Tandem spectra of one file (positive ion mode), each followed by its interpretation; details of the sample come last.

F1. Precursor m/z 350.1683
70.0649, 6% C4H8N+
85.0281, 3%
126.0910, 4%
138.0528, 5% C5H9NNaO2+
162.0218, 3%
165.0996, 24% C7H14N2NaO+
166.0838, 25% C7H13NNaO2+
207.1110, 3%
235.1049, 16% C10H16N2NaO3+
253.1156, 100% C10H18N2NaO4+
350.1682, 14% C15H25N3NaO5+ precursor
Assignment: C15H25N3NaO5+; most likely C15H25N3O5 as [M+Na]+. No structure assigned. It comes off at 156 s.
Candidates for C15H25N3O5 [M+Na]+, with the chance of each: CC(=O)NCCCCC(NC(C)=O)C(=O)N1CCCC1C(=O)O (in silico) 17%; something else 83%

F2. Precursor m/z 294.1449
84.0439, 4% C4H6NO+
132.0677, 2%
135.0915, 10% C8H11N2+
147.0915, 91% C9H11N2+
149.1074, 6% C9H13N2+
165.1021, 100% C9H13N2O+
276.1346, 4% C14H18N3O3+
294.1458, 10% C14H20N3O4+ precursor
Assignment: Best ion formula, uncertain: C14H20N3O4+. It comes off at 157 s.

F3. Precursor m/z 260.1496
68.0491, 32% C4H6N+
84.0441, 82% C4H6NO+
86.0961, 8% C5H12N+
96.0441, 11% C5H6NO+
102.0547, 6% C4H8NO2+
114.0547, 100% C5H8NO2+
130.0497, 7% C5H8NO3+
132.1018, 2%
142.0498, 27% C6H8NO3+
160.0603, 40% C6H10NO4+
Assignment: C12H22NO5+; most likely C12H21NO5 as [M+H]+. No structure assigned. It comes off at 157 s.

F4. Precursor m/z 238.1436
55.9341, 4%
72.9366, 4%
80.0493, 5% C5H6N+
84.0446, 6% C4H6NO+
85.0281, 4%
87.0438, 7% C4H7O2+
90.9480, 4%
94.0647, 4%
108.0442, 9% C6H6NO+
114.0548, 5% C5H8NO2+
120.0806, 13% C8H10N+
122.0963, 43% C8H12N+
133.9663, 5%
134.0963, 41% C9H12N+
149.1198, 100% C10H15N+•
150.1276, 42% C10H16N+
164.0703, 4%
178.0864, 5% C10H12NO2+
192.1382, 62% C12H18NO+
202.1237, 5%
220.1340, 11%
238.1441, 77% C13H20NO3+ precursor
Assignment: Composition C13H20NO3+; not identified further. It comes off at 158 s.

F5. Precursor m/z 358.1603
72.0805, 100% C4H10N+
84.0442, 100% C4H6NO+
85.0283, 2%
118.0861, 23% C5H12NO2+
129.0659, 3%
130.0497, 32% C5H8NO3+
138.0914, 18% C8H12NO+
156.1018, 10% C8H14NO2+
167.0816, 6% C8H11N2O2+
183.1133, 3%
184.0971, 16% C9H14NO3+
195.0764, 7% C9H11N2O3+
201.1232, 3%
223.0718, 14% C10H11N2O4+
227.0821, 4% C13H11N2O2+
228.0851, 14%
241.0821, 12% C10H13N2O5+
247.1288, 3%
266.1498, 3%
294.1458, 10%
312.1563, 13%
Assignment: Composition C15H24N3O7+; not identified further. Class: Carboxylic acids and derivatives. It comes off at 158 s.

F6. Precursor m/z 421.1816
84.0441, 15% C4H6NO+
86.0960, 73% C5H12N+
98.0595, 6% C5H8NO+
114.0547, 10% C5H8NO2+
120.0803, 10% C8H10N+
130.0495, 29% C5H8NO3+
132.1016, 39% C6H14NO2+
136.0754, 8% C8H10NO+
142.0495, 11% C6H8NO3+
164.0703, 18% C9H10NO2+
170.1172, 11% C9H16NO2+
184.0604, 27% C8H10NO4+
198.1121, 41% C10H16NO3+
202.0710, 11% C8H12NO5+
208.0606, 10% C10H10NO4+
210.0760, 100% C10H12NO4+
226.0709, 6% C10H12NO5+
228.0863, 6% C10H14NO5+
244.0822, 10% C10H14NO6+
244.1180, 45% C11H18NO5+
290.0869, 6% C11H16NO8+
341.1708, 13% C16H25N2O6+
Assignment: C17H29N2O10+; most likely C17H28N2O10 as [M+H]+. No structure assigned. It comes off at 160 s.

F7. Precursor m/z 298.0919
70.0649, 21% C4H8N+
84.0442, 100% C4H6NO+
84.0806, 17% C5H10N+
85.0282, 24% C4H5O2+
102.0547, 9% C4H8NO2+
109.0758, 9%
122.0597, 14% C7H8NO+
136.0635, 10%
136.0756, 45% C8H10NO+
160.0771, 9%
164.0709, 21% C9H10NO2+
168.0657, 42% C8H10NO3+
169.0500, 15% C8H9O4+
178.0859, 15% C10H12NO2+
182.0811, 15% C9H12NO3+
188.0710, 11% C11H10NO2+
192.0658, 15% C10H10NO3+
206.0814, 37% C11H12NO3+
210.0768, 13%
228.0871, 19% C10H14NO5+
234.0759, 11% C12H12NO4+
252.0869, 17% C12H14NO5+
Assignment: Composition C13H16NO7+; not identified further. Class: Carboxylic acids and derivatives. It comes off at 162 s.
Candidates for C13H15NO7 [M+H]+, with the chance of each: O=C(O)CCC(C(=O)O)N1C(=O)C2C3CCC(O3)C2C1=O 20%; Cc1oc(C(=O)NC(CCC(=O)O)C(=O)O)cc(=O)c1C (in silico) 4%; something else 76%

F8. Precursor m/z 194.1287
58.0649, 16% C3H8N+
80.0492, 2%
107.0488, 8% C7H7O+
135.0439, 26%
135.0915, 14% C8H11N2+
139.0862, 3%
148.0761, 3%
149.1071, 100% C9H13N2+
177.1022, 19% C10H13N2O+
Assignment: Composition C10H16N3O+; not identified further. It comes off at 162 s.

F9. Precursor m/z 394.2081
69.0041, 3%
84.0441, 4% C4H6NO+
86.0962, 8% C5H12N+
87.0995, 4%
105.1236, 3%
110.0710, 41% C5H8N3+
116.0703, 7% C5H10NO2+
132.1021, 5% C6H14NO2+
133.1057, 3%
142.0496, 5% C6H8NO3+
152.0816, 71% C7H10N3O+
157.0420, 3%
180.0767, 100% C8H10N3O2+
198.1122, 4%
199.1161, 4%
215.1383, 6% C10H19N2O3+
231.9440, 3%
279.1463, 14% C15H21NO4+•
Assignment: C18H28N5O5+; most likely C18H27N5O5 as [M+H]+. No structure assigned. It comes off at 164 s.
Candidates for C18H27N5O5 [M+H]+, with the chance of each: CC(=O)NC(Cc1cnc[nH]1)C(=O)NC(C(=O)N1CCCC1C(=O)O)C(C)C (in silico) 13%; something else 87%

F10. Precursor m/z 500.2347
70.0647, 54% C4H8N+
72.0803, 46% C4H10N+
84.0440, 55% C4H6NO+
102.0545, 81% C4H8NO2+
114.0909, 78% C6H12NO+
116.0702, 100% C5H10NO2+
142.0859, 48% C7H12NO2+
171.0764, 13% C7H11N2O3+
181.0605, 22% C8H9N2O3+
185.0918, 23% C8H13N2O3+
195.0762, 29% C9H11N2O3+
196.0600, 57% C9H10NO4+
199.0708, 13% C8H11N2O4+
209.0553, 14% C9H9N2O4+
212.1027, 16% C9H14N3O3+
213.0870, 21% C9H13N2O4+
226.0822, 89% C9H12N3O4+
227.0664, 16% C9H11N2O5+
230.1136, 31% C9H16N3O4+
244.0926, 47% C9H14N3O5+
245.0765, 17% C9H13N2O6+
271.1289, 21% C12H19N2O5+
Assignment: C21H34N5O9+; most likely C21H33N5O9 as [M+H]+. No structure assigned. It comes off at 166 s.
Candidates for C21H33N5O9 [M+H]+, with the chance of each: CC(=O)NC(C(=O)NC(CCC(=O)O)C(=O)NC(CC(N)=O)C(=O)N1CCCC1C(=O)O)C(C)C (in silico) 16%; something else 84%

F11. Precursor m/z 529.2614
75.0550, 19% C2H7N2O+
84.0441, 25% C4H6NO+
101.0706, 22% C4H9N2O+
167.0813, 12% C8H11N2O2+
169.0605, 27% C7H9N2O3+
185.0918, 100% C8H13N2O3+
186.0869, 38% C7H12N3O3+
196.0599, 17% C9H10NO4+
197.1279, 14% C10H17N2O2+
213.0868, 63% C9H13N2O4+
235.0711, 17% C11H11N2O4+
242.1496, 44% C11H20N3O3+
243.1336, 47% C11H19N2O4+
252.0974, 35% C11H14N3O4+
260.1600, 17% C11H22N3O4+
270.1083, 39% C11H16N3O5+
283.1392, 33%
287.1349, 61% C11H19N4O5+
300.1553, 13% C13H22N3O5+
398.1667, 70% C16H24N5O7+
414.2342, 12% C18H32N5O6+
529.2605, 19% C22H37N6O9+ precursor
Assignment: C22H37N6O9+; most likely C22H36N6O9 as [M+H]+. No structure assigned. It comes off at 167 s.

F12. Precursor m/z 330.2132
60.0440, 11% C2H6NO+
70.0647, 32% C4H8N+
71.0487, 5% C4H7O+
72.0805, 26% C4H10N+
84.0443, 11% C4H6NO+
84.0805, 72% C5H10N+
86.0961, 25% C5H12N+
95.0602, 9% C5H7N2+
112.0863, 10% C5H10N3+
113.0703, 7% C5H9N2O+
114.0911, 15% C6H12NO+
115.0863, 14% C5H11N2O+
126.0910, 100% C7H12NO+
130.0496, 6% C5H8NO3+
132.1017, 8% C6H14NO2+
137.0595, 7% C8H9O2+
157.0974, 9% C7H13N2O2+
165.0539, 7% C9H9O3+
189.1232, 51% C8H17N2O3+
217.1298, 71% C8H17N4O3+
255.3002, 5%
330.2124, 7% C14H28N5O4+ precursor
Assignment: C14H28N5O4+; most likely C14H27N5O4 as [M+H]+. No structure assigned. It comes off at 168 s.

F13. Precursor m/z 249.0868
84.0443, 3%
87.0438, 100% C4H7O2+
117.0441, 7% C7H5N2+
119.0602, 44% C7H7N2+
145.0393, 10% C8H5N2O+
163.0501, 56% C8H7N2O2+
249.0873, 8% C12H13N2O4+ precursor
Assignment: Composition C12H13N2O4+; not identified further. It comes off at 168 s.

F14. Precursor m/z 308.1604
126.0907, 3%
135.0913, 12% C8H11N2+
161.1069, 100% C10H13N2+
179.1176, 85% C10H15N2O+
290.1480, 4%
308.1601, 8% C15H22N3O4+ precursor
Assignment: Best ion formula, uncertain: C15H22N3O4+. It comes off at 170 s.

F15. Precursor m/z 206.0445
68.0493, 5%
79.0539, 26%
85.0279, 7% C4H5O2+
94.0286, 5% C5H4NO+
95.0489, 6%
96.0441, 11%
104.0491, 7% C7H6N+
106.0648, 35% C7H8N+
114.0548, 5%
117.0570, 8%
118.0652, 5% C8H8N+
122.0234, 11% C6H4NO2+
132.0442, 7% C8H6NO+
133.0519, 8%
134.0599, 35% C8H8NO+
138.0185, 9% C6H4NO3+
144.0442, 8% C9H6NO+
160.0393, 19% C9H6NO2+
160.0759, 8%
162.0549, 100% C9H8NO2+
162.0913, 19%
206.0446, 26% C10H8NO4+ precursor
Assignment: Composition C10H8NO4+; not identified further. It comes off at 171 s.

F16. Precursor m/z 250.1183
70.0648, 12% C4H8N+
80.0493, 11% C5H6N+
114.0552, 7% C5H8NO2+
121.0665, 10%
121.0759, 56% C7H9N2+
123.0915, 100% C7H11N2+
134.0965, 22% C9H12N+
135.0997, 26%
139.0864, 52% C7H11N2O+
185.9284, 6%
204.1148, 9%
250.1178, 20% C12H16N3O3+ precursor
Assignment: Best ion formula, uncertain: C12H16N3O3+. It comes off at 172 s.

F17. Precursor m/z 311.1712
85.0288, 7% C4H5O2+
110.0717, 100% C5H8N3+
125.0445, 5%
140.9866, 6%
152.0826, 52%
170.0818, 11% C8H12NO3+
180.0778, 25% C10H12O3+•
239.0618, 6%
Assignment: C14H23N4O4+; most likely C14H22N4O4 as [M+H]+. No structure assigned. It comes off at 172 s.

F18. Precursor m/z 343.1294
70.0649, 9% C4H8N+
84.0439, 11% C4H6NO+
84.0805, 16% C5H10N+
86.0959, 7% C5H12N+
99.0674, 6%
124.0368, 17% C4H7NNaO2+
126.0906, 8% C7H12NO+
130.0498, 5% C5H8NO3+
134.0961, 100% C9H12N+
150.0886, 22% C7H13NNaO+
156.0659, 7% C7H10NO3+
157.0684, 6% C8H13OS+
184.0968, 5% C9H14NO3+
188.0350, 29% C5H11NNaO3S+
195.0641, 9% C10H11O4+
195.1100, 9% C8H16N2NaO2+
196.0453, 6%
196.0678, 11%
196.0947, 12% C8H15NNaO3+
223.0707, 5%
279.1319, 53% C12H20N2NaO4+
343.1306, 12% C13H24N2NaO5S+ precursor
Assignment: C13H24N2NaO5S+; most likely C13H24N2O5S as [M+Na]+. No structure assigned. This ion alone may not settle the call. It comes off at 173 s.

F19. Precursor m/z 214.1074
65.0383, 4% C5H5+
67.0539, 60% C5H7+
68.0493, 5% C4H6N+
80.0490, 12% C5H6N+
82.0648, 12% C5H8N+
84.0441, 100% C4H6NO+
84.0805, 4% C5H10N+
85.0645, 37% C5H9O+
96.0441, 6% C5H6NO+
100.9566, 6%
106.0647, 7% C7H8N+
108.0439, 4%
108.0803, 4% C7H10N+
118.9794, 4%
124.0753, 9% C7H10NO+
130.0496, 53% C5H8NO3+
134.0593, 5% C8H8NO+
140.1068, 12% C8H14NO+
141.9958, 4%
168.1018, 31% C9H14NO2+
173.0392, 4%
191.0492, 23%
Assignment: C10H16NO4+; most likely C10H15NO4 as [M+H]+. No structure assigned. It comes off at 173 s.

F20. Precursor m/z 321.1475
74.0233, 95% C2H4NO2+
75.0260, 47%
84.0444, 6% C4H6NO+
86.0961, 74% C5H12N+
87.0436, 4% C4H7O2+
102.0546, 15% C4H8NO2+
128.1066, 54% C7H14NO+
149.0265, 34% C5H9O3S+
166.0531, 100% C5H12NO3S+
191.0819, 8% C10H11N2O2+
204.0620, 5%
217.9984, 4%
218.0814, 5%
321.1462, 4% C13H25N2O5S+ precursor
Assignment: C13H25N2O5S+; most likely C13H24N2O5S as [M+H]+. No structure assigned. Class: Carboxylic acids and derivatives. It comes off at 173 s.

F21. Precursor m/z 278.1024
79.0540, 9% C6H7+
84.0440, 7% C4H6NO+
84.0803, 8% C5H10N+
85.0275, 5% C4H5O2+
91.0541, 6% C7H7+
103.0538, 100% C8H7+
107.0488, 33% C7H7O+
120.0805, 38% C8H10N+
121.0641, 5% C8H9O+
130.0498, 6% C5H8NO3+
131.0488, 39% C9H7O+
133.9656, 4%
159.0101, 64%
164.9844, 5%
177.0210, 19%
186.0913, 22% C12H12NO+
232.0969, 49% C13H14NO3+
244.7717, 4%
278.1027, 8% C14H16NO5+ precursor
Assignment: C14H16NO5+; most likely C14H15NO5 as [M+H]+. No structure assigned. Class: Carboxylic acids and derivatives. It comes off at 174 s.
Candidates for C14H15NO5 [M+H]+, with the chance of each: O=C(O)C1CC(=O)N(C(Cc2ccccc2)C(=O)O)C1 10%; O=C(O)C1CCC(=O)N1C(Cc1ccccc1)C(=O)O (in silico) 10%; something else 80%

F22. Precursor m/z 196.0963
54.0336, 8% C3H4N+
55.0176, 11% C3H3O+
67.0540, 8% C5H7+
69.0695, 19% C5H9+
72.9367, 14%
79.0539, 8% C6H7+
80.0491, 15% C5H6N+
84.0441, 33% C4H6NO+
94.0286, 8% C5H4NO+
94.0648, 53% C6H8N+
108.0441, 14% C6H6NO+
108.0805, 10% C7H10N+
112.0754, 8% C6H10NO+
113.9634, 16%
122.0597, 59% C7H8NO+
122.0961, 100% C8H12N+
131.9740, 8%
136.0390, 8% C7H6NO2+
140.0704, 8% C7H10NO2+
150.0547, 61% C8H8NO2+
150.0910, 61% C9H12NO+
168.0652, 13% C8H10NO3+
Assignment: Composition C10H14NO3+; not identified further. It comes off at 176 s.

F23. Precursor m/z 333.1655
68.0493, 10% C4H6N+
69.0697, 12% C5H9+
84.0442, 24% C4H6NO+
86.0962, 100% C5H12N+
96.0443, 12% C5H6NO+
98.0599, 13% C5H8NO+
114.0549, 45% C5H8NO2+
124.0391, 2%
128.0705, 11% C6H10NO2+
130.0498, 17% C5H8NO3+
132.1018, 36% C6H14NO2+
142.0498, 52% C6H8NO3+
156.0654, 29% C7H10NO3+
170.0447, 5% C7H8NO4+
170.1176, 6% C9H16NO2+
198.1123, 28% C10H16NO3+
202.0708, 4% C8H12NO5+
244.1180, 15% C11H18NO5+
Assignment: C14H25N2O7+; most likely C14H24N2O7 as [M+H]+. No structure assigned. Class: Carboxylic acids and derivatives. It comes off at 176 s.

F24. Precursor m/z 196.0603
55.0540, 17% C4H7+
68.0130, 12% C3H2NO+
68.0491, 25% C4H6N+
69.0695, 15%
72.9369, 29%
80.0491, 65% C5H6N+
84.0441, 23% C4H6NO+
90.9473, 15%
94.0648, 39% C6H8N+
108.0442, 100% C6H6NO+
113.9634, 37%
122.0597, 32% C7H8NO+
122.0962, 89%
126.0547, 12% C6H8NO2+
136.0392, 88% C7H6NO2+
136.0950, 15%
140.0705, 11% C7H10NO2+
150.0546, 36% C8H8NO2+
150.0912, 60%
168.0655, 13% C8H10NO3+
178.1232, 12%
196.0607, 15% C9H10NO4+ precursor
Assignment: Composition C9H10NO4+; not identified further. It comes off at 177 s.

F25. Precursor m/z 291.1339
144.0807, 12% C10H10N+
146.0963, 8% C10H12N+
159.0916, 3% C10H11N2+
160.0993, 10% C10H12N2+•
161.1073, 12% C10H13N2+
162.0912, 2% C10H12NO+
171.0918, 6% C11H11N2+
172.0995, 5% C11H12N2+•
173.1071, 3% C11H13N2+
174.1152, 2%
185.1073, 4% C12H13N2+
187.1233, 3% C12H15N2+
199.1229, 25% C13H15N2+
201.1385, 4% C13H17N2+
203.0816, 2% C11H11N2O2+
211.1235, 2% C14H15N2+
227.1179, 8% C14H15N2O+
229.1336, 3% C14H17N2O+
245.1285, 37% C14H17N2O2+
247.1442, 5% C14H19N2O2+
273.1235, 9% C15H17N2O3+
291.1341, 100% C15H19N2O4+ precursor
Assignment: C15H19N2O4+; most likely C15H18N2O4 as [M+H]+. No structure assigned. Class: Carboxylic acids and derivatives. It comes off at 180 s.

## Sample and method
Species: Amycolatopsis japonicum
Mass spectrometer: Orbitrap ID-X
Preparation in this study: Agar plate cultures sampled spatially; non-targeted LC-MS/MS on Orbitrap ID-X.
Setting: agar plate
Data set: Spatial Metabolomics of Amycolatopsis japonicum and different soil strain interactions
